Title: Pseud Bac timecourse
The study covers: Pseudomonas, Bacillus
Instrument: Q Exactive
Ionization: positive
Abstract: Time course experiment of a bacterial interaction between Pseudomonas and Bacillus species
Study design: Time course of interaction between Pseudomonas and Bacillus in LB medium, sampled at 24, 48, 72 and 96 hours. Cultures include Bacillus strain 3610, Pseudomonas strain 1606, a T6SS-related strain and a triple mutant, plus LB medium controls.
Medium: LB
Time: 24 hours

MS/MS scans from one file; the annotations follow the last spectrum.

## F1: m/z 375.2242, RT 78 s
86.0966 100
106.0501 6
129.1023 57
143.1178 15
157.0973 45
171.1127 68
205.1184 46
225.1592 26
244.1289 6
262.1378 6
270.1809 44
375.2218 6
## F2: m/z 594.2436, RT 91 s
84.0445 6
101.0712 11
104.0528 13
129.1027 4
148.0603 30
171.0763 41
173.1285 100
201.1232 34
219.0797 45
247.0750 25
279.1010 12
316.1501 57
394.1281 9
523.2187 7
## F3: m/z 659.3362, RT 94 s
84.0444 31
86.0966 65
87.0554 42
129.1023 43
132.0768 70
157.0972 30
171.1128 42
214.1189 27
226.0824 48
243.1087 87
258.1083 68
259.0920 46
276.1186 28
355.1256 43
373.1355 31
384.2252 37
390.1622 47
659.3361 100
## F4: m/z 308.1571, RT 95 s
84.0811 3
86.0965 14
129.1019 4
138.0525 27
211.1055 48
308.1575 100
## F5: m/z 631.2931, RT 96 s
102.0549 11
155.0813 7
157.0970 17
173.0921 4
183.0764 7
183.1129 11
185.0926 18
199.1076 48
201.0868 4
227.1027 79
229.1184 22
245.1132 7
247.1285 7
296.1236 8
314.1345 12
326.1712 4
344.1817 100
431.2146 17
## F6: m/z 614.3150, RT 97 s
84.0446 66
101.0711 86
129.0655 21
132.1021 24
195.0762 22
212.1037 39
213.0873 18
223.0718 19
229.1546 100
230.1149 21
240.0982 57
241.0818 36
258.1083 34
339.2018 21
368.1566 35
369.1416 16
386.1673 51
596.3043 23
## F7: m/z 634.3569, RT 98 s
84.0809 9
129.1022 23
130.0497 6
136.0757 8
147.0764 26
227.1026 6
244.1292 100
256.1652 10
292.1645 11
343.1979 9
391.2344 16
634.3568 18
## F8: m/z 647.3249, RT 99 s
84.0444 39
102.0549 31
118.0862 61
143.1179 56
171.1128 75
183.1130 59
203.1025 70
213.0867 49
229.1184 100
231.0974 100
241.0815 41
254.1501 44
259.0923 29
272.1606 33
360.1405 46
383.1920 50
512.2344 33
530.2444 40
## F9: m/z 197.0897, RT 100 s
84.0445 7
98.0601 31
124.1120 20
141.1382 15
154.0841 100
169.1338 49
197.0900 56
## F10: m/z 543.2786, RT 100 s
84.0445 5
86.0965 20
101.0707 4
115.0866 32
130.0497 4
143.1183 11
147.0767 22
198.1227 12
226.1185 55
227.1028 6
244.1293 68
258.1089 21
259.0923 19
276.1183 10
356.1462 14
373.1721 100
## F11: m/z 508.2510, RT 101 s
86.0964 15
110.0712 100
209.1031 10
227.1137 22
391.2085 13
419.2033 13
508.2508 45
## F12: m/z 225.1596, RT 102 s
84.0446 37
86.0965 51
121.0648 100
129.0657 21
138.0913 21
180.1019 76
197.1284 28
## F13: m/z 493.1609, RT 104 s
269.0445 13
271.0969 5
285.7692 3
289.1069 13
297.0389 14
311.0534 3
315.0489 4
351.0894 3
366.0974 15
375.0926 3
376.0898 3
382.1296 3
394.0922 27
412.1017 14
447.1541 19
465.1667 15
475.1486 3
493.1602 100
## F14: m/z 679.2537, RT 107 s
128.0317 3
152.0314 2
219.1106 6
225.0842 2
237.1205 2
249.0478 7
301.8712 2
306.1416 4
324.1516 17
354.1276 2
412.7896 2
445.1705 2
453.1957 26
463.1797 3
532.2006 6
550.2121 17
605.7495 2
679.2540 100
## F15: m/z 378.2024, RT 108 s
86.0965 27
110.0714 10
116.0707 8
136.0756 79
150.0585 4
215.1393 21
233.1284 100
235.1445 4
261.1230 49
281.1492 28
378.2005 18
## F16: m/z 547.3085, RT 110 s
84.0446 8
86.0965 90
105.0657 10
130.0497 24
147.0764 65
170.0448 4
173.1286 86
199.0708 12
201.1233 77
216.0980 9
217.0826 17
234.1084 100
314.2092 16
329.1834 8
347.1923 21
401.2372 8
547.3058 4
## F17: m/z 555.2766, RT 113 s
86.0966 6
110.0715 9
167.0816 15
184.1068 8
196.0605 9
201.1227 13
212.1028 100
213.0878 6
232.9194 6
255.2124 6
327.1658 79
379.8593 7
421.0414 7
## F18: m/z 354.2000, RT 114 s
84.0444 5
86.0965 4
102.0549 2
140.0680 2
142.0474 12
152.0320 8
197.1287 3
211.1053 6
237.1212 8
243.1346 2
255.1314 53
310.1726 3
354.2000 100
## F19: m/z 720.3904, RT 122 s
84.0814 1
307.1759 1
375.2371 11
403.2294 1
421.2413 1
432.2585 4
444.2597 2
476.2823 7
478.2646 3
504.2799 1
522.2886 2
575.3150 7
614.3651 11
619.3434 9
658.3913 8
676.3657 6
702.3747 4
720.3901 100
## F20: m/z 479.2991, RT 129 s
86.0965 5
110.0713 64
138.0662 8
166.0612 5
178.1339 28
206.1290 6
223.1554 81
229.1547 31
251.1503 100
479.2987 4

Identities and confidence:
F1 (375.2242): Ion C16H31N4O6+, likely [M+H]+ of C16H30N4O6; structure open. (p = 1.00).
Structure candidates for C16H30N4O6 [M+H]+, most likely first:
0.06 CCC(C)C(N)C(=O)NCC(=O)NC(C(=O)NC(CO)C(=O)O)C(C)C (in silico)
0.05 CC(C)CC(N)C(=O)NCC(=O)NC(C(=O)NC(CO)C(=O)O)C(C)C (in silico)
0.89 something else
Fragment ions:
m/z 86.0966 C5H12N+
m/z 106.0501 C3H8NO3+
m/z 129.1023 C6H13N2O+
m/z 143.1178 C7H15N2O+
m/z 157.0973 C7H13N2O2+
m/z 171.1127 C8H15N2O2+
m/z 205.1184 C8H17N2O4+ loss of C8H14N2O2
m/z 225.1592 C12H21N2O2+ loss of C4H10N2O4
m/z 244.1289 C10H18N3O4+ loss of C6H13NO2
m/z 270.1809 C13H24N3O3+ loss of C3H7NO3
m/z 375.2218 C16H31N4O6+ precursor
F2 (594.2436): Ion C23H40N5O11S+, likely [M+H]+ of C23H39N5O11S; structure open.
Structure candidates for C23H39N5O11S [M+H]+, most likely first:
0.16 CSCCC(NC(=O)C(CC(=O)O)NC(=O)C(NC(=O)C(N)C(C)O)C(C)C)C(=O)NC(CCC(=O)O)C(=O)O (in silico)
0.84 something else
Fragment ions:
m/z 84.0445 C4H6NO+
m/z 101.0712 C4H9N2O+
m/z 104.0528 C4H10NS+
m/z 129.1027 C6H13N2O+
m/z 148.0603 C5H10NO4+
m/z 171.0763 C7H11N2O3+
m/z 173.1285 C8H17N2O2+
m/z 201.1232 C9H17N2O3+
m/z 316.1501 C13H22N3O6+
m/z 394.1281 C14H24N3O8S+
F3 (659.3362): Ion C27H47N8O11+, likely [M+H]+ of C27H46N8O11; structure open.
Fragment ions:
m/z 84.0444 C4H6NO+
m/z 86.0966 C5H12N+
m/z 87.0554 C3H7N2O+
m/z 129.1023 C6H13N2O+
m/z 132.0768 C4H10N3O2+
m/z 157.0972 C7H13N2O2+
m/z 171.1128 C8H15N2O2+
m/z 214.1189 C9H16N3O3+
m/z 226.0824 C9H12N3O4+
m/z 243.1087 C9H15N4O4+
m/z 258.1083 C10H16N3O5+
m/z 259.0920 C10H15N2O6+
m/z 276.1186 C10H18N3O6+
m/z 373.1355 C14H21N4O8+
m/z 384.2252 C17H30N5O5+
m/z 390.1622 C14H24N5O8+
m/z 659.3361 C27H47N8O11+ precursor
F4 (308.1571): Ion C13H23N3NaO4+, likely [M+Na]+ of C13H23N3O4; structure open. (p = 0.92).
Fragment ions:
m/z 84.0811 C5H10N+
m/z 86.0965 C5H12N+
m/z 129.1019 C6H13N2O+ loss of C7H10NNaO3
m/z 138.0525 C5H9NNaO2+ loss of C8H14N2O2
m/z 211.1055 C8H16N2NaO3+ loss of C5H7NO
m/z 308.1575 C13H23N3NaO4+ precursor
F5 (631.2931): Ion C26H43N6O12+, likely [M+H]+ of C26H42N6O12; structure open. (p = 0.97).
Fragment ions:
m/z 102.0549 C4H8NO2+
m/z 155.0813 C7H11N2O2+
m/z 157.0970 C7H13N2O2+
m/z 173.0921 C7H13N2O3+
m/z 183.0764 C8H11N2O3+
m/z 183.1129 C9H15N2O2+
m/z 185.0926 C8H13N2O3+
m/z 199.1076 C9H15N2O3+
m/z 201.0868 C8H13N2O4+
m/z 227.1027 C10H15N2O4+
m/z 229.1184 C10H17N2O4+
m/z 245.1132 C10H17N2O5+
m/z 247.1285 C10H19N2O5+
m/z 296.1236 C13H18N3O5+
m/z 314.1345 C13H20N3O6+
m/z 326.1712 C15H24N3O5+
m/z 344.1817 C15H26N3O6+
m/z 431.2146 C18H31N4O8+
F6 (614.3150): Ion C26H44N7O10+, likely [M+H]+ of C26H43N7O10; structure open. Class: Polypeptides. (p = 0.99).
Fragment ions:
m/z 84.0446 C4H6NO+
m/z 101.0711 C4H9N2O+
m/z 129.0655 C5H9N2O2+
m/z 132.1021 C6H14NO2+
m/z 195.0762 C9H11N2O3+
m/z 212.1037 C9H14N3O3+
m/z 213.0873 C9H13N2O4+
m/z 229.1546 C11H21N2O3+
m/z 230.1149 C10H12N7+
m/z 240.0982 C10H14N3O4+
m/z 241.0818 C10H13N2O5+
m/z 258.1083 C10H16N3O5+
m/z 368.1566 C15H22N5O6+
m/z 386.1673 C15H24N5O7+
m/z 596.3043 C26H42N7O9+ loss of H2O
F7 (634.3569): Ion C30H48N7O8+, likely [M+H]+ of C30H47N7O8; structure open. (p = 0.99).
Structure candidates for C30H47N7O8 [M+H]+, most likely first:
0.21 CC(C)C(NC(=O)C(CCCCN)NC(=O)C(N)Cc1ccc(O)cc1)C(=O)N1CCCC1C(=O)NC(CCC(N)=O)C(=O)O (in silico)
0.04 CC(C)C(NC(=O)C(Cc1ccc(O)cc1)NC(=O)C(N)CCCCN)C(=O)N1CCCC1C(=O)NC(CCC(N)=O)C(=O)O (in silico)
0.75 something else
Fragment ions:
m/z 84.0809 C5H10N+
m/z 129.1022 C6H13N2O+
m/z 130.0497 C5H8NO3+
m/z 136.0757 C8H10NO+
m/z 147.0764 C5H11N2O3+
m/z 227.1026 C10H15N2O4+
m/z 244.1292 C10H18N3O4+
m/z 256.1652 C12H22N3O3+
m/z 343.1979 C15H27N4O5+
m/z 391.2344 C20H31N4O4+
m/z 634.3568 C30H48N7O8+ precursor
F8 (647.3249): Ion C27H47N6O12+, likely [M+H]+ of C27H46N6O12; structure open. (p = 0.99).
Fragment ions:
m/z 84.0444 C4H6NO+
m/z 102.0549 C4H8NO2+
m/z 118.0862 C5H12NO2+
m/z 143.1179 C7H15N2O+
m/z 171.1128 C8H15N2O2+
m/z 183.1130 C9H15N2O2+
m/z 203.1025 C8H15N2O4+
m/z 213.0867 C9H13N2O4+
m/z 229.1184 C10H17N2O4+
m/z 231.0974 C9H15N2O5+
m/z 241.0815 C10H13N2O5+
m/z 254.1501 C12H20N3O3+
m/z 259.0923 C10H15N2O6+
m/z 272.1606 C12H22N3O4+
m/z 360.1405 C14H22N3O8+
m/z 512.2344 C22H34N5O9+ loss of C5H13NO3
m/z 530.2444 C22H36N5O10+ loss of C5H11NO2
F9 (197.0897): Ion C7H14N2NaO3+, likely [M+Na]+ of C7H14N2O3; structure open.
Structure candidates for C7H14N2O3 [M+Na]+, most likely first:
0.19 CC(C)CC(NC(N)=O)C(=O)O
0.17 2-(carbamoylamino)-3-methylpentanoic acid, CCC(C)C(NC(N)=O)C(=O)O
0.64 something else
Fragment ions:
m/z 84.0445 C4H6NO+ loss of C3H8NNaO2
m/z 98.0601 C5H8NO+ loss of C2H6NNaO2
m/z 154.0841 C6H13NNaO2+ loss of HNCO
m/z 197.0900 C7H14N2NaO3+ precursor
F10 (543.2786): Ion C23H39N6O9+, likely [M+H]+ of C23H38N6O9; structure open.
Structure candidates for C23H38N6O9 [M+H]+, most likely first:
0.12 CCC(C)C(NC(=O)CN)C(=O)N1CCCC1C(=O)NC(CCC(N)=O)C(=O)NC(CCC(=O)O)C(=O)O (in silico)
0.09 CC(C)CC(NC(=O)CN)C(=O)N1CCCC1C(=O)NC(CCC(N)=O)C(=O)NC(CCC(=O)O)C(=O)O (in silico)
0.79 something else
Fragment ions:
m/z 84.0445 C4H6NO+
m/z 86.0965 C5H12N+
m/z 101.0707 C4H9N2O+
m/z 115.0866 C5H11N2O+
m/z 130.0497 C5H8NO3+
m/z 143.1183 C7H15N2O+
m/z 147.0767 C5H11N2O3+
m/z 226.1185 C10H16N3O3+
m/z 227.1028 C10H15N2O4+
m/z 244.1293 C10H18N3O4+
m/z 258.1089 C10H16N3O5+
m/z 259.0923 C10H15N2O6+
m/z 276.1183 C10H18N3O6+
m/z 356.1462 C15H22N3O7+ loss of C8H17N3O2
m/z 373.1721 C15H25N4O7+ loss of C8H14N2O2
F11 (508.2510): Ion C22H34N7O7+, likely [M+H]+ of C22H33N7O7; structure open. Class: Polypeptides. (p = 0.96).
Structure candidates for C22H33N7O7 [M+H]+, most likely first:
0.21 CCC(C)C(NC(=O)CNC(=O)C1CCC(=O)N1)C(=O)NC(Cc1cnc[nH]1)C(=O)NC(C)C(=O)O (in silico)
0.79 something else
Fragment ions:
m/z 86.0964 C5H12N+
m/z 110.0712 C5H8N3+
m/z 209.1031 C9H13N4O2+
m/z 227.1137 C9H15N4O3+
m/z 391.2085 C18H27N6O4+ loss of C4H7NO3
m/z 419.2033 C19H27N6O5+ loss of C3H7NO2
m/z 508.2508 C22H34N7O7+ precursor
F12 (225.1596): Composition C12H21N2O2+; not identified further.
Fragment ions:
m/z 84.0446 C4H6NO+ loss of C8H15NO
m/z 86.0965 C5H12N+ loss of C7H9NO2
m/z 121.0648 C8H9O+ loss of C4H12N2O
m/z 129.0657 C5H9N2O2+ loss of C7H12
m/z 138.0913 C8H12NO+ loss of C4H9NO
m/z 180.1019 C10H14NO2+ loss of C2H7N
m/z 197.1284 C10H17N2O2+ loss of C2H4
F13 (493.1609): Precursor ion composition C26H25N2O8+; no structure assigned.
Fragment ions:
m/z 269.0445 C15H9O5+
m/z 271.0969 C16H15O4+
m/z 289.1069 C16H17O5+
m/z 297.0389 C16H9O6+ loss of C10H16N2O2
m/z 315.0489 C16H11O7+ loss of C10H14N2O
m/z 351.0894 C23H13NO3+•
m/z 366.0974 C20H16NO6+ loss of C6H9NO2
m/z 376.0898 C17H16N2O8+•
m/z 382.1296 C21H20NO6+ loss of C5H5NO2
m/z 394.0922 C21H16NO7+ loss of C5H9NO
m/z 412.1017 C21H18NO8+ loss of C5H7N
m/z 447.1541 C25H23N2O6+ loss of CH2O2
m/z 465.1667 C25H25N2O7+ loss of CO
m/z 475.1486 C26H23N2O7+ loss of H2O
m/z 493.1602 C26H25N2O8+ precursor
F14 (679.2537): Ion C27H40N6NaO13+, likely [M+Na]+ of C27H40N6O13; structure open. (p = 0.95).
Fragment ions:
m/z 128.0317 C3H7NNaO3+
m/z 152.0314 C5H7NNaO3+
m/z 219.1106 C10H16N2NaO2+
m/z 225.0842 C8H14N2NaO4+
m/z 237.1205 C10H18N2NaO3+
m/z 249.0478 C9H10N2NaO5+
m/z 324.1516 C10H22N5O7+
m/z 550.2121 C22H33N5NaO10+ loss of C5H7NO3
m/z 679.2540 C27H40N6NaO13+ precursor
F15 (378.2024): Ion C19H28N3O5+, likely [M+H]+ of C19H27N3O5; structure open. (p = 1.00).
Structure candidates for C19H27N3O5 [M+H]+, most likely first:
0.48 Pro-Tyr-Val, CC(C)C(NC(=O)C(Cc1ccc(O)cc1)NC(=O)C1CCCN1)C(=O)O
0.52 something else
Fragment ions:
m/z 86.0965 C5H12N+
m/z 110.0714 C5H8N3+
m/z 116.0707 C5H10NO2+
m/z 136.0756 C8H10NO+
m/z 215.1393 C10H19N2O3+ loss of C9H9NO2
m/z 233.1284 C13H17N2O2+ loss of C6H11NO3
m/z 235.1445 C13H19N2O2+ loss of C6H9NO3
m/z 261.1230 C14H17N2O3+ loss of C5H11NO2
m/z 281.1492 C14H21N2O4+ loss of C5H7NO
m/z 378.2005 C19H28N3O5+ precursor
F16 (547.3085): Ion C23H43N6O9+, likely [M+H]+ of C23H42N6O9; structure open. (p = 0.99).
Fragment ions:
m/z 84.0446 C4H6NO+
m/z 86.0965 C5H12N+
m/z 105.0657 C3H9N2O2+
m/z 130.0497 C5H8NO3+
m/z 147.0764 C5H11N2O3+
m/z 170.0448 C7H8NO4+
m/z 173.1286 C8H17N2O2+
m/z 199.0708 C8H11N2O4+
m/z 201.1233 C9H17N2O3+
m/z 216.0980 C8H14N3O4+
m/z 234.1084 C8H16N3O5+
m/z 347.1923 C14H27N4O6+
m/z 547.3058 C23H43N6O9+ precursor
F17 (555.2766): Ion C24H39N6O9+, likely [M+H]+ of C24H38N6O9; structure open. Class: Polypeptides.
Structure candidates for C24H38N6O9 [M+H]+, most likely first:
0.07 CCC(C)C(NC(=O)C(N)CC(=O)O)C(=O)N1CCCC1C(=O)NC(CC(N)=O)C(=O)N1CCCC1C(=O)O (in silico)
0.03 CC(C)CC(NC(=O)C(N)CC(=O)O)C(=O)N1CCCC1C(=O)NC(CC(N)=O)C(=O)N1CCCC1C(=O)O (in silico)
0.90 something else
Fragment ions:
m/z 86.0966 C5H12N+
m/z 110.0715 C5H8N3+
m/z 167.0816 C8H11N2O2+
m/z 196.0605 C9H10NO4+
m/z 201.1227 C9H17N2O3+
m/z 212.1028 C9H14N3O3+
F18 (354.2000): Ion C15H29N3NaO5+, likely [M+Na]+ of C15H29N3O5; structure open.
Fragment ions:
m/z 84.0444 C4H6NO+
m/z 86.0965 C5H12N+
m/z 102.0549 C4H8NO2+
m/z 140.0680 C5H11NNaO2+
m/z 142.0474 C4H9NNaO3+
m/z 152.0320 C5H7NNaO3+
m/z 197.1287 C10H17N2O2+ loss of C5H12NNaO3
m/z 211.1053 C8H16N2NaO3+ loss of C7H13NO2
m/z 237.1212 C10H18N2NaO3+ loss of C5H11NO2
m/z 255.1314 C10H20N2NaO4+ loss of C5H9NO
m/z 310.1726 C13H25N3NaO4+ loss of C2H4O
m/z 354.2000 C15H29N3NaO5+ precursor
F19 (720.3904): Ion C32H55N7NaO10+, likely [M+Na]+ of C32H55N7O10; structure open. Class: Polypeptides. (p = 0.95).
Fragment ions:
m/z 84.0814 C5H10N+
m/z 575.3150 C26H44N6NaO7+ loss of C6H11NO3
m/z 658.3913 C31H53N7NaO7+ loss of CH2O3
m/z 720.3901 C32H55N7NaO10+ precursor
F20 (479.2991): Ion C23H39N6O5+, likely [M+H]+ of C23H38N6O5; structure open. (p = 0.92).
Structure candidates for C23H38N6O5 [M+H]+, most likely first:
0.11 CC(C)CC(NC(=O)C1CCCN1C(=O)C(CC(C)C)NC(=O)C(N)Cc1cnc[nH]1)C(=O)O (in silico)
0.89 something else
Fragment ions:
m/z 86.0965 C5H12N+
m/z 110.0713 C5H8N3+
m/z 138.0662 C6H8N3O+
m/z 166.0612 C7H8N3O2+
m/z 178.1339 C10H16N3+
m/z 206.1290 C11H16N3O+
m/z 223.1554 C11H19N4O+
m/z 229.1547 C11H21N2O3+
m/z 251.1503 C12H19N4O2+
m/z 479.2987 C23H39N6O5+ precursor
